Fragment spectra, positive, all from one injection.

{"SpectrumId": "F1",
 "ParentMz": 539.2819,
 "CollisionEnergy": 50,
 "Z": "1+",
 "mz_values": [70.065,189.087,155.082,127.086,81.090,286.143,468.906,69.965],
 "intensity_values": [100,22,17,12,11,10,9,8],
 "ann": ["C4H8N+","C7H13N2O4+","C7H11N2O2+","C6H11N2O+","","C17H20NO3+","",""]}
Interpretation: Likely formula C24H38N6O8 ([M+H]+, ion C24H39N6O8+). Estimated probability 0.96. Retention 9.1 min.

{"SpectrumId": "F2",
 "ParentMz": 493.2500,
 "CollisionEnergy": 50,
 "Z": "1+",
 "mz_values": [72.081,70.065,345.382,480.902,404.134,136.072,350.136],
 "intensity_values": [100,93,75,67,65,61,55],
 "ann": ["C4H10N+","C4H8N+","","","","C3H10N3O3+","C18H22O7+•"]}
Interpretation: Likely formula C10H18N2O5 ([2M+H]+, ion C20H37N4O10+). Another ion of the same compound would help confirm this. Estimated probability 0.91. Retention 10.0 min.

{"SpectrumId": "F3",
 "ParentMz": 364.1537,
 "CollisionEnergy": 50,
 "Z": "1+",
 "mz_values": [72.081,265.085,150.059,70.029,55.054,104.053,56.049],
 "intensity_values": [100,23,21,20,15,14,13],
 "ann": ["C4H10N+","C9H17N2O5S+ loss of C5H9NO","C5H12NO2S+","C3H4NO+","C4H7+","C4H10NS+","C3H6N+"]}
Interpretation: Likely formula C14H25N3O6S ([M+H]+, ion C14H26N3O6S+). Class: Carboxylic acids and derivatives. Estimated probability 0.97. Retention 9.2 min.
Ranked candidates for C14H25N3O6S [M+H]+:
0.28 Val-Asp-Met, CSCCC(NC(=O)C(CC(=O)O)NC(=O)C(N)C(C)C)C(=O)O
0.14 CSCCC(NC(=O)CC(NC(=O)C(N)C(C)C)C(=O)O)C(=O)O (in silico)
0.58 something else

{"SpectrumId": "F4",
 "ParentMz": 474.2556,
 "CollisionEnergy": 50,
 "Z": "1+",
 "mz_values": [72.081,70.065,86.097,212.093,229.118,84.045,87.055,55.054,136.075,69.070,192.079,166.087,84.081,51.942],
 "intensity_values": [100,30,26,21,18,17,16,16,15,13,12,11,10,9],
 "ann": ["C4H10N+","C4H8N+","C5H12N+","","C10H17N2O4+","C4H6NO+","C3H7N2O+","C4H7+","C8H10NO+","C5H9+","","","C5H10N+",""]}
Interpretation: Ion formula C20H36N5O8+; adduct and structure open. Estimated probability 0.91. Retention 9.3 min.

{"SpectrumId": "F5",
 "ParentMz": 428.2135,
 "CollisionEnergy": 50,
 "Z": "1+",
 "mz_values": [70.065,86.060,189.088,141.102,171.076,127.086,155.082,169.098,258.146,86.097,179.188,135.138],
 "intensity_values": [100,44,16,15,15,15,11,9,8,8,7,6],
 "ann": ["C4H8N+","C4H8NO+","","C7H13N2O+","C7H11N2O3+","C6H11N2O+","C7H11N2O2+","","","C5H12N+","",""]}
Interpretation: Likely formula C18H29N5O7 ([M+H]+, ion C18H30N5O7+). Estimated probability 0.90. Retention 9.3 min.

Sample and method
Species: Escherichia coli
MS platform: Thermo Orbitrap Exploris 240
Time: 2 h
Material: culture supernatant
Strain: clinical isolate
Treatment: untreated growth control
Study: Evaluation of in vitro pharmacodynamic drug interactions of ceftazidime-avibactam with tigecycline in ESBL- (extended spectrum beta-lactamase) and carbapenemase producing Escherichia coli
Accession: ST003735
